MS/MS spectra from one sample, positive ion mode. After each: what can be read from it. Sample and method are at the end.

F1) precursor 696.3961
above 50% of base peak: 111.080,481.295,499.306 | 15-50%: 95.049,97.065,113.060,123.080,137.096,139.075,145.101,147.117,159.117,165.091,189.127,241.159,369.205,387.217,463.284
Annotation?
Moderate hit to arvenin III, C1(O)C(O)C(CO)OC(OC2CC3C(=CCC4C3(C)C(=O)CC3(C)C(C(C)(O)C(=O)C=CC(C)(C)O)C(O)CC43C)C(C)(C)C2=O)C1O; C36H54O12 as [M+NH4]+. The formula is firmer than the structure. Belongs to Steroids and steroid derivatives. RT 3.2 min.
Peaks: m/z 95.049 C6H7O+; m/z 97.065 C6H9O+; m/z 111.080 C7H11O+; m/z 113.060 C6H9O2+; m/z 123.080 C8H11O+; m/z 137.096 C9H13O+; m/z 139.075 C8H11O2+; m/z 145.101 C11H13+; m/z 147.117 C11H15+; m/z 159.117 C12H15+; m/z 189.127 C13H17O+; m/z 241.159 C17H21O+; m/z 369.205 C23H29O4+; m/z 387.217 C23H31O5+; m/z 499.306 C30H43O6+

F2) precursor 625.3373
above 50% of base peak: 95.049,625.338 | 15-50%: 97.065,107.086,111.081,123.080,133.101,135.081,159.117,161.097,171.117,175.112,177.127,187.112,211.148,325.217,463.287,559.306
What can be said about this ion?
The ion is C36H49O9+. RT 3.5 min.
Peaks: m/z 95.049 C6H7O+; m/z 97.065 C6H9O+; m/z 107.086 C8H11+; m/z 111.081 C7H11O+; m/z 123.080 C8H11O+; m/z 133.101 C10H13+; m/z 135.081 C9H11O+; m/z 159.117 C12H15+; m/z 161.097 C11H13O+; m/z 171.117 C13H15+; m/z 175.112 C12H15O+; m/z 177.127 C12H17O+; m/z 187.112 C13H15O+; m/z 211.148 C16H19+; m/z 325.217 C22H29O2+; m/z 463.287 C30H39O4+; m/z 559.306 C35H43O6+ (CH6O3 lost); m/z 625.338 C36H49O9+ (precursor)

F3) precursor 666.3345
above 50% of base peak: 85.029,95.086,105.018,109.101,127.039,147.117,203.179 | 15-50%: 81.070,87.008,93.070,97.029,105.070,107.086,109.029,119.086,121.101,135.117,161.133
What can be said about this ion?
C30H52NO15+; most likely C30H48O15 as [M+NH4]+. No structure assigned. RT 3.3 min.
Peaks: m/z 81.070 C6H9+; m/z 85.029 C4H5O2+; m/z 87.008 C3H3O3+; m/z 93.070 C7H9+; m/z 95.086 C7H11+; m/z 97.029 C5H5O2+; m/z 105.018 C3H5O4+; m/z 105.070 C8H9+; m/z 107.086 C8H11+; m/z 109.029 C6H5O2+; m/z 109.101 C8H13+; m/z 119.086 C9H11+; m/z 121.101 C9H13+; m/z 127.039 C6H7O3+; m/z 135.117 C10H15+; m/z 147.117 C11H15+; m/z 161.133 C12H17+; m/z 203.179 C15H23+

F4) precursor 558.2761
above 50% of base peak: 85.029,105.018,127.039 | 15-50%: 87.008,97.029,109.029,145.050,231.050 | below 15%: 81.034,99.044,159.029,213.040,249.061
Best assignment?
C23H44NO14+; most likely C23H40O14 as [M+NH4]+. No structure assigned. RT 3.2 min.
Peaks: m/z 81.034 C5H5O+; m/z 85.029 C4H5O2+; m/z 87.008 C3H3O3+; m/z 97.029 C5H5O2+; m/z 99.044 C5H7O2+; m/z 105.018 C3H5O4+; m/z 109.029 C6H5O2+; m/z 127.039 C6H7O3+; m/z 145.050 C6H9O4+; m/z 159.029 C6H7O5+; m/z 213.040 C9H9O6+; m/z 231.050 C9H11O7+; m/z 249.061 C9H13O8+

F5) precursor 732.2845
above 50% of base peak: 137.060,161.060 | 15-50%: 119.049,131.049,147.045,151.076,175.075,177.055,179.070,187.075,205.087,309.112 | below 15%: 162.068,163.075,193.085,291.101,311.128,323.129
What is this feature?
Best ion formula, uncertain: C36H46NO15+. RT 3.1 min.
Peaks: m/z 119.049 C8H7O+; m/z 131.049 C9H7O+; m/z 137.060 C8H9O2+; m/z 147.045 C9H7O2+; m/z 151.076 C9H11O2+; m/z 161.060 C10H9O2+; m/z 163.075 C10H11O2+; m/z 175.075 C11H11O2+; m/z 177.055 C10H9O3+; m/z 179.070 C10H11O3+; m/z 187.075 C12H11O2+; m/z 193.085 C11H13O3+; m/z 205.087 C12H13O3+; m/z 291.101 C19H15O3+; m/z 309.112 C19H17O4+; m/z 311.128 C19H19O4+; m/z 323.129 C20H19O4+

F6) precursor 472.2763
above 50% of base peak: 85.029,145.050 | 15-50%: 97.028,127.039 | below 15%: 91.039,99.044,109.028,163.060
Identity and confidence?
C20H42NO11+; most likely C20H38O11 as [M+NH4]+. No structure assigned. Likely class: Fatty Acyls. RT 2.9 min.
Peaks: m/z 85.029 C4H5O2+; m/z 91.039 C3H7O3+; m/z 97.028 C5H5O2+; m/z 99.044 C5H7O2+; m/z 109.028 C6H5O2+; m/z 127.039 C6H7O3+; m/z 145.050 C6H9O4+; m/z 163.060 C6H11O5+
Ranked candidates for C20H38O11 [M+NH4]+: CCCCCCCCOC1OC(CO)C(OC2OC(CO)C(O)C(O)C2O)C(O)C1O: 0.18; other: 0.82

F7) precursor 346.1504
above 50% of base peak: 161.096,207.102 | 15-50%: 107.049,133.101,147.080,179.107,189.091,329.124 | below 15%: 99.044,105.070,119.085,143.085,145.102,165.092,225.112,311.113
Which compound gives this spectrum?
C15H24NO8+; most likely C15H20O8 as [M+NH4]+. No structure assigned. RT 3.0 min.
Peaks: m/z 99.044 C5H7O2+; m/z 105.070 C8H9+; m/z 107.049 C7H7O+; m/z 119.085 C9H11+; m/z 133.101 C10H13+; m/z 143.085 C11H11+; m/z 145.102 C11H13+; m/z 147.080 C10H11O+; m/z 161.096 C11H13O+; m/z 165.092 C10H13O2+; m/z 179.107 C11H15O2+; m/z 189.091 C12H13O2+; m/z 207.102 C12H15O3+; m/z 225.112 C12H17O4+; m/z 311.113 C15H19O7+ (H2O + NH3 lost); m/z 329.124 C15H21O8+ (NH3 lost)

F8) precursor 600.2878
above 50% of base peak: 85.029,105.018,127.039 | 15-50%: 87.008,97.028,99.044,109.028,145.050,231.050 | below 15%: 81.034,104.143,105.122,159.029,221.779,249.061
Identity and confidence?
C25H46NO15+; most likely C25H42O15 as [M+NH4]+. No structure assigned. RT 3.4 min.
Peaks: m/z 81.034 C5H5O+; m/z 85.029 C4H5O2+; m/z 87.008 C3H3O3+; m/z 97.028 C5H5O2+; m/z 99.044 C5H7O2+; m/z 105.018 C3H5O4+; m/z 109.028 C6H5O2+; m/z 127.039 C6H7O3+; m/z 145.050 C6H9O4+; m/z 159.029 C6H7O5+; m/z 231.050 C9H11O7+; m/z 249.061 C9H13O8+

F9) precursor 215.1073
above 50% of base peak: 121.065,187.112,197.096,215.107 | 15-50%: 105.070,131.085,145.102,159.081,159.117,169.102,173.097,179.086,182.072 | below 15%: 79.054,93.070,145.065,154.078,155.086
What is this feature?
The ion is C14H15O2+. RT 3.4 min.
Peaks: m/z 79.054 C6H7+; m/z 93.070 C7H9+; m/z 105.070 C8H9+; m/z 121.065 C8H9O+ (C6H6O lost); m/z 131.085 C10H11+ (C4H4O2 lost); m/z 145.065 C10H9O+ (C4H6O lost); m/z 145.102 C11H13+ (C3H2O2 lost); m/z 154.078 C12H10+•; m/z 155.086 C12H11+ (C2H4O2 lost); m/z 159.081 C11H11O+ (C3H4O lost); m/z 159.117 C12H15+ (C2O2 lost); m/z 169.102 C13H13+ (CH2O2 lost); m/z 173.097 C12H13O+ (C2H2O lost); m/z 179.086 C14H11+ (2 H2O lost); m/z 182.072 C13H10O+•; m/z 187.112 C13H15O+ (CO lost); m/z 197.096 C14H13O+ (H2O lost); m/z 215.107 C14H15O2+ (precursor)

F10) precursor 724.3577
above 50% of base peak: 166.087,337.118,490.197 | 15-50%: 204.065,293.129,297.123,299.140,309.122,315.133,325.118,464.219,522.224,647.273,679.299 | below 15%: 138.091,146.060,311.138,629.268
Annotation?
Unknown. RT 3.0 min.

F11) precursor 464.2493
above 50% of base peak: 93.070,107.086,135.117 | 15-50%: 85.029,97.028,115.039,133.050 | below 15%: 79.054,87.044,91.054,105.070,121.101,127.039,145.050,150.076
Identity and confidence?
C21H34O10, [M+NH4]+: CC1(C)C2CC=C(COC3OC(COC4OCC(O)(CO)C4O)C(O)C(O)C3O)C1C2 or an isomer (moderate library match). Compound class: Lipids and lipid-like molecules / Prenol lipids. RT 3.1 min.
Peaks: m/z 79.054 C6H7+; m/z 85.029 C4H5O2+; m/z 87.044 C4H7O2+; m/z 91.054 C7H7+; m/z 93.070 C7H9+; m/z 97.028 C5H5O2+; m/z 105.070 C8H9+; m/z 107.086 C8H11+; m/z 115.039 C5H7O3+; m/z 127.039 C6H7O3+; m/z 133.050 C5H9O4+; m/z 135.117 C10H15+; m/z 145.050 C6H9O4+; m/z 150.076 C5H12NO4+

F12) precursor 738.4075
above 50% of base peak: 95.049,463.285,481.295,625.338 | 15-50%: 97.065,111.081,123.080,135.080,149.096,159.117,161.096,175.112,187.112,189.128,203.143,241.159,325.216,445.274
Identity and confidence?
Level 3: C38H56O13 | [M+NH4]+ | Cucurbitacin B 2-O-beta-D-glucoside or isomer | CC(=O)OC(C)(C)C=CC(=O)C(C)(O)C1C(O)CC2(C)C3CC=C4C(CC(OC5OC(CO)C(O)C(O)C5O)C(=O)C4(C)C)C3(C)C(=O)CC12C. (Steroids and steroid derivatives). RT 3.5 min.
Peaks: m/z 95.049 C6H7O+; m/z 97.065 C6H9O+; m/z 111.081 C7H11O+; m/z 123.080 C8H11O+; m/z 135.080 C9H11O+; m/z 149.096 C10H13O+; m/z 159.117 C12H15+; m/z 161.096 C11H13O+; m/z 175.112 C12H15O+; m/z 187.112 C13H15O+; m/z 189.128 C13H17O+; m/z 203.143 C14H19O+; m/z 241.159 C17H21O+; m/z 325.216 C22H29O2+; m/z 481.295 C30H41O5+

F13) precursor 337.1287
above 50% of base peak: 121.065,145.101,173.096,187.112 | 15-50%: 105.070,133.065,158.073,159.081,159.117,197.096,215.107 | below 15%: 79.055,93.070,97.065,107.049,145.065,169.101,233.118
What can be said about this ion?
The ion is C17H21O7+. RT 3.4 min.
Peaks: m/z 79.055 C6H7+; m/z 93.070 C7H9+; m/z 97.065 C6H9O+; m/z 105.070 C8H9+; m/z 107.049 C7H7O+; m/z 121.065 C8H9O+; m/z 133.065 C9H9O+; m/z 145.065 C10H9O+; m/z 145.101 C11H13+; m/z 158.073 C11H10O+•; m/z 159.081 C11H11O+; m/z 159.117 C12H15+; m/z 169.101 C13H13+; m/z 173.096 C12H13O+; m/z 187.112 C13H15O+; m/z 197.096 C14H13O+; m/z 215.107 C14H15O2+; m/z 233.118 C14H17O3+

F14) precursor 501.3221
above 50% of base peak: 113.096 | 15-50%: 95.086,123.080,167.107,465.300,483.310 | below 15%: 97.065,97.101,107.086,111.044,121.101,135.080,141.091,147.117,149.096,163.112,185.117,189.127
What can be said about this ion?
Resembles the [M+H-H2O]+ spectrum of Cucurbitacin IIb (CC(C)(O)CCC(=O)C(C)(O)C1C(O)CC2(C)C3CC=C4C(CC(O)C(O)C4(C)C)C3(C)C(=O)CC12C, m/z 503.3367); the precursor differs by -H2. That gives C30H45O6+. The formula is firmer than the structure. RT 3.2 min.
Peaks: m/z 95.086 C7H11+; m/z 97.065 C6H9O+; m/z 107.086 C8H11+; m/z 111.044 C6H7O2+; m/z 113.096 C7H13O+; m/z 121.101 C9H13+; m/z 123.080 C8H11O+; m/z 135.080 C9H11O+; m/z 141.091 C8H13O2+; m/z 149.096 C10H13O+; m/z 163.112 C11H15O+; m/z 167.107 C10H15O2+; m/z 185.117 C10H17O3+; m/z 189.127 C13H17O+; m/z 465.300 C30H41O4+ (2 H2O lost); m/z 483.310 C30H43O5+ (H2O lost)

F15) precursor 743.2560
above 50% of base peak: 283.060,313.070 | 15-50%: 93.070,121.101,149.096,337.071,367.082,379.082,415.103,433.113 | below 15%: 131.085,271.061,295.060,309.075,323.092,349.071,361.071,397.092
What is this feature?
C37H43O16+; most likely C37H42O16 as [M+H]+. No structure assigned. RT 3.5 min.
Peaks: m/z 93.070 C7H9+; m/z 121.101 C9H13+; m/z 131.085 C10H11+; m/z 149.096 C10H13O+; m/z 271.061 C15H11O5+; m/z 283.060 C16H11O5+; m/z 295.060 C17H11O5+; m/z 309.075 C18H13O5+; m/z 313.070 C17H13O6+; m/z 323.092 C19H15O5+; m/z 337.071 C19H13O6+; m/z 349.071 C20H13O6+; m/z 361.071 C21H13O6+; m/z 367.082 C20H15O7+; m/z 379.082 C21H15O7+; m/z 397.092 C21H17O8+; m/z 415.103 C21H19O9+; m/z 433.113 C21H21O10+

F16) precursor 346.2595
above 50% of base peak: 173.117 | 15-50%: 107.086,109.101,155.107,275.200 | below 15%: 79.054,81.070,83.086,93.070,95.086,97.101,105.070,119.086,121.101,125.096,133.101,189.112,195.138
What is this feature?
C18H36NO5+; most likely C18H32O5 as [M+NH4]+. No structure assigned. Likely class: Fatty Acyls. RT 3.5 min.
Peaks: m/z 79.054 C6H7+; m/z 81.070 C6H9+; m/z 83.086 C6H11+; m/z 93.070 C7H9+; m/z 95.086 C7H11+; m/z 97.101 C7H13+; m/z 105.070 C8H9+; m/z 107.086 C8H11+; m/z 109.101 C8H13+; m/z 119.086 C9H11+; m/z 121.101 C9H13+; m/z 125.096 C8H13O+; m/z 133.101 C10H13+; m/z 155.107 C9H15O2+; m/z 173.117 C9H17O3+; m/z 189.112 C9H17O4+; m/z 275.200 C18H27O2+ (H9NO3 lost)

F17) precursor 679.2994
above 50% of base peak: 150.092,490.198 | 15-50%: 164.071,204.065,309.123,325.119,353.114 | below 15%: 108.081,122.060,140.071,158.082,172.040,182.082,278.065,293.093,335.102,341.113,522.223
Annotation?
C35H43N4O10+; most likely C35H42N4O10 as [M+H]+. No structure assigned. Likely class: Tetrapyrroles and derivatives. RT 3.4 min.
Peaks: m/z 108.081 C7H10N+; m/z 122.060 C7H8NO+; m/z 140.071 C7H10NO2+; m/z 150.092 C9H12NO+; m/z 158.082 C7H12NO3+; m/z 164.071 C9H10NO2+; m/z 172.040 C10H6NO2+; m/z 182.082 C9H12NO3+; m/z 204.065 C11H10NO3+; m/z 278.065 C13H12NO6+; m/z 293.093 C17H13N2O3+; m/z 309.123 C18H17N2O3+; m/z 325.119 C18H17N2O4+; m/z 335.102 C19H15N2O4+; m/z 341.113 C18H17N2O5+; m/z 353.114 C19H17N2O5+; m/z 490.198 C27H28N3O6+; m/z 522.223 C28H32N3O7+
Ranked candidates for C35H42N4O10 [M+H]+: Hv-NCC-1, COC(=O)C1C(=O)c2c([nH]c(Cc3[nH]c(C=O)c(C)c3CCO)c2C)C1c1[nH]c(CC2NC(=O)C(C(O)CO)=C2C)c(C)c1CCC(=O)O: 0.20; other: 0.80

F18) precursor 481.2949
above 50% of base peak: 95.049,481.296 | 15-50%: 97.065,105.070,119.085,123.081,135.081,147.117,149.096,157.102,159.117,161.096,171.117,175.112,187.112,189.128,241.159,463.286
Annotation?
The ion is C30H41O5+. Likely class: Steroids and steroid derivatives. Possibly formed in the source. RT 3.5 min.
Peaks: m/z 95.049 C6H7O+; m/z 97.065 C6H9O+; m/z 105.070 C8H9+; m/z 119.085 C9H11+; m/z 123.081 C8H11O+; m/z 135.081 C9H11O+; m/z 147.117 C11H15+; m/z 149.096 C10H13O+; m/z 157.102 C12H13+; m/z 159.117 C12H15+; m/z 161.096 C11H13O+; m/z 171.117 C13H15+; m/z 175.112 C12H15O+; m/z 187.112 C13H15O+; m/z 189.128 C13H17O+; m/z 241.159 C17H21O+; m/z 463.286 C30H39O4+ (H2O lost); m/z 481.296 C30H41O5+ (precursor)

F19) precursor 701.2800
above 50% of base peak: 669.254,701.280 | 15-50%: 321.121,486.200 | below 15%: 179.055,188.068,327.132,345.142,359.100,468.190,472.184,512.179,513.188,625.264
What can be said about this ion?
C35H42N4NaO10+; most likely C35H42N4O10 as [M+Na]+. No structure assigned. Likely class: Tetrapyrroles and derivatives. RT 3.0 min.
Peaks: m/z 179.055 C6H11O6+; m/z 188.068 C9H11NNaO2+; m/z 472.184 C25H27N3NaO5+; m/z 512.179 C27H27N3NaO6+; m/z 669.254 C34H38N4NaO9+ (CH4O lost); m/z 701.280 C35H42N4NaO10+ (precursor)
Ranked candidates for C35H42N4O10 [M+Na]+: Hv-NCC-1, COC(=O)C1C(=O)c2c([nH]c(Cc3[nH]c(C=O)c(C)c3CCO)c2C)C1c1[nH]c(CC2NC(=O)C(C(O)CO)=C2C)c(C)c1CCC(=O)O: 0.40; other: 0.60

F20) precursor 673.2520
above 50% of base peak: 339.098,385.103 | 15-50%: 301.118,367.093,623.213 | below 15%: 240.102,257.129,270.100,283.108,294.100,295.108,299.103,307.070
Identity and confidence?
C35H37N4O10+; most likely C35H36N4O10 as [M+H]+. No structure assigned. Likely class: Tetrapyrroles and derivatives. RT 3.3 min.
Peaks: m/z 240.102 C15H14NO2+; m/z 257.129 C15H17N2O2+; m/z 283.108 C16H15N2O3+; m/z 295.108 C17H15N2O3+; m/z 299.103 C16H15N2O4+; m/z 301.118 C16H17N2O4+; m/z 307.070 C14H13NO7+•; m/z 339.098 C18H15N2O5+; m/z 367.093 C19H15N2O6+; m/z 385.103 C19H17N2O7+; m/z 623.213 C34H31N4O8+ (CH6O2 lost)

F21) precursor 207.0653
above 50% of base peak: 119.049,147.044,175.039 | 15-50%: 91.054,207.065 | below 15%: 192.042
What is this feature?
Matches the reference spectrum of Sinapic acid. Formula C11H12O5, ion [M+H-H2O]+, structure c1(OC)cc(C=CC(=O)O)cc(OC)c1O. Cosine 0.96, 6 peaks. RT 2.9 min.
Peaks: m/z 91.054 C7H7+ benzyl/tropylium; m/z 119.049 C8H7O+ (C3H4O3 lost); m/z 147.044 C9H7O2+ coumaroyl acylium; m/z 175.039 C10H7O3+ (CH4O lost); m/z 207.065 C11H11O4+ (precursor)

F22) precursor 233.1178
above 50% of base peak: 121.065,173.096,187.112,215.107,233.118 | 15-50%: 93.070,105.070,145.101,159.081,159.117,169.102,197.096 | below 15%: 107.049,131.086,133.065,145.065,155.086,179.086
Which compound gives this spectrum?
The ion is C14H17O3+. RT 3.4 min.
Peaks: m/z 93.070 C7H9+; m/z 105.070 C8H9+; m/z 107.049 C7H7O+; m/z 121.065 C8H9O+; m/z 131.086 C10H11+; m/z 133.065 C9H9O+; m/z 145.065 C10H9O+ (C4H8O2 lost); m/z 145.101 C11H13+ (C3H4O3 lost); m/z 155.086 C12H11+ (C2H6O3 lost); m/z 159.081 C11H11O+ (C3H6O2 lost); m/z 159.117 C12H15+ (C2H2O3 lost); m/z 169.102 C13H13+ (CH2O2 + H2O lost); m/z 173.096 C12H13O+ (C2H4O2 lost); m/z 179.086 C14H11+ (3 H2O lost); m/z 187.112 C13H15O+ (CH2O2 lost); m/z 197.096 C14H13O+ (2 H2O lost); m/z 215.107 C14H15O2+ (H2O lost); m/z 233.118 C14H17O3+ (precursor)

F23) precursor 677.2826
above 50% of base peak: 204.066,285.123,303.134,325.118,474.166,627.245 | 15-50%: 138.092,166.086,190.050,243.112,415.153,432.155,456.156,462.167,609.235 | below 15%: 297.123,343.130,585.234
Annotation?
C35H41N4O10+; most likely C35H40N4O10 as [M+H]+. No structure assigned. Likely class: Tetrapyrroles and derivatives. RT 3.1 min.
Peaks: m/z 138.092 C8H12NO+; m/z 166.086 C9H12NO2+; m/z 190.050 C10H8NO3+; m/z 204.066 C11H10NO3+; m/z 243.112 C14H15N2O2+; m/z 285.123 C16H17N2O3+; m/z 297.123 C17H17N2O3+; m/z 303.134 C16H19N2O4+; m/z 325.118 C18H17N2O4+; m/z 343.130 C18H19N2O5+; m/z 415.153 C26H23O5+; m/z 432.155 C24H22N3O5+; m/z 456.156 C26H22N3O5+; m/z 462.167 C25H24N3O6+; m/z 474.166 C26H24N3O6+; m/z 585.234 C32H33N4O7+ (C3H8O3 lost); m/z 609.235 C34H33N4O7+ (CH8O3 lost); m/z 627.245 C34H35N4O8+ (CH6O2 lost)

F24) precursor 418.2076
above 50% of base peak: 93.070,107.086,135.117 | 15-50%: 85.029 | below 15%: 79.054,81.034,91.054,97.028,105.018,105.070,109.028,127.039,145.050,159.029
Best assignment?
C19H32NO9+; most likely C19H28O9 as [M+NH4]+. No structure assigned. Likely class: Prenol lipids. RT 3.5 min.
Peaks: m/z 79.054 C6H7+; m/z 81.034 C5H5O+; m/z 85.029 C4H5O2+; m/z 91.054 C7H7+; m/z 93.070 C7H9+; m/z 97.028 C5H5O2+; m/z 105.018 C3H5O4+; m/z 105.070 C8H9+; m/z 107.086 C8H11+; m/z 109.028 C6H5O2+; m/z 127.039 C6H7O3+; m/z 135.117 C10H15+; m/z 145.050 C6H9O4+; m/z 159.029 C6H7O5+

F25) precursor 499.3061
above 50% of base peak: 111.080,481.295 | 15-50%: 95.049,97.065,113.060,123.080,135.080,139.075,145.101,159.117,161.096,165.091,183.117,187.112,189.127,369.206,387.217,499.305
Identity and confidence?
The ion is C30H43O6+. Likely class: Steroids and steroid derivatives. RT 3.2 min.
Peaks: m/z 95.049 C6H7O+; m/z 97.065 C6H9O+; m/z 111.080 C7H11O+; m/z 113.060 C6H9O2+; m/z 123.080 C8H11O+; m/z 135.080 C9H11O+; m/z 139.075 C8H11O2+; m/z 145.101 C11H13+; m/z 159.117 C12H15+; m/z 161.096 C11H13O+; m/z 165.091 C10H13O2+; m/z 183.117 C14H15+; m/z 187.112 C13H15O+; m/z 189.127 C13H17O+; m/z 369.206 C23H29O4+; m/z 387.217 C23H31O5+; m/z 481.295 C30H41O5+ (H2O lost); m/z 499.305 C30H43O6+ (precursor)

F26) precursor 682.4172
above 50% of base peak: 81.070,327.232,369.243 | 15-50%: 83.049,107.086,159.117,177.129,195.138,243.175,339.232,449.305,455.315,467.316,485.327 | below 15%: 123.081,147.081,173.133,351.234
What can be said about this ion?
C36H60NO11+; most likely C36H56O11 as [M+NH4]+. No structure assigned. Likely class: Steroids and steroid derivatives. RT 3.0 min.
Peaks: m/z 81.070 C6H9+; m/z 83.049 C5H7O+; m/z 107.086 C8H11+; m/z 123.081 C8H11O+; m/z 147.081 C10H11O+; m/z 159.117 C12H15+; m/z 173.133 C13H17+; m/z 195.138 C12H19O2+; m/z 243.175 C17H23O+; m/z 327.232 C22H31O2+; m/z 339.232 C23H31O2+; m/z 351.234 C24H31O2+; m/z 369.243 C24H33O3+; m/z 455.315 C29H43O4+; m/z 485.327 C30H45O5+

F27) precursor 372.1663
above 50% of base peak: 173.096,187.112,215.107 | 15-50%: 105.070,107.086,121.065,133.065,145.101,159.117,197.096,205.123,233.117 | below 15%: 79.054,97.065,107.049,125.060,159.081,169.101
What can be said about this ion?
C17H26NO8+; most likely C17H22O8 as [M+NH4]+. No structure assigned. RT 3.4 min.
Peaks: m/z 79.054 C6H7+; m/z 97.065 C6H9O+; m/z 105.070 C8H9+; m/z 107.049 C7H7O+; m/z 107.086 C8H11+; m/z 121.065 C8H9O+; m/z 125.060 C7H9O2+; m/z 133.065 C9H9O+; m/z 145.101 C11H13+; m/z 159.081 C11H11O+; m/z 159.117 C12H15+; m/z 169.101 C13H13+; m/z 173.096 C12H13O+; m/z 187.112 C13H15O+; m/z 197.096 C14H13O+; m/z 205.123 C13H17O2+; m/z 215.107 C14H15O2+; m/z 233.117 C14H17O3+

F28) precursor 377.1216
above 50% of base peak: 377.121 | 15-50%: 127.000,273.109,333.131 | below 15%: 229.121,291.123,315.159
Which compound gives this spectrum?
C17H22NaO8+; most likely C17H22O8 as [M+Na]+. No structure assigned. Likely class: Carboxylic acids and derivatives. RT 3.4 min.
Peaks: m/z 127.000 C3H4NaO4+; m/z 229.121 C13H18NaO2+; m/z 273.109 C14H18NaO4+; m/z 291.123 C16H19O5+ (CH3NaO3 lost); m/z 333.131 C16H22NaO6+ (CO2 lost); m/z 377.121 C17H22NaO8+ (precursor)

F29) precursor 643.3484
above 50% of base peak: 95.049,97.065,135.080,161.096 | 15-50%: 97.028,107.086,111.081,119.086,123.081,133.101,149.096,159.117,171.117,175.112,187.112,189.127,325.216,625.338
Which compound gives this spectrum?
The ion is C36H51O10+. Likely class: Steroids and steroid derivatives. RT 3.5 min.
Peaks: m/z 95.049 C6H7O+; m/z 97.028 C5H5O2+; m/z 97.065 C6H9O+; m/z 107.086 C8H11+; m/z 111.081 C7H11O+; m/z 119.086 C9H11+; m/z 123.081 C8H11O+; m/z 133.101 C10H13+; m/z 135.080 C9H11O+; m/z 149.096 C10H13O+; m/z 159.117 C12H15+; m/z 161.096 C11H13O+; m/z 171.117 C13H15+; m/z 175.112 C12H15O+; m/z 187.112 C13H15O+; m/z 189.127 C13H17O+; m/z 325.216 C22H29O2+; m/z 625.338 C36H49O9+ (H2O lost)

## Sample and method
Sample origin: Cucumis melo
MS platform: Q Exactive
Treatment: Pseudomonas 1606 and 3610 together
Material: stem 5
Data set: bacterized plants
Keywords: Bacterized plants
MassIVE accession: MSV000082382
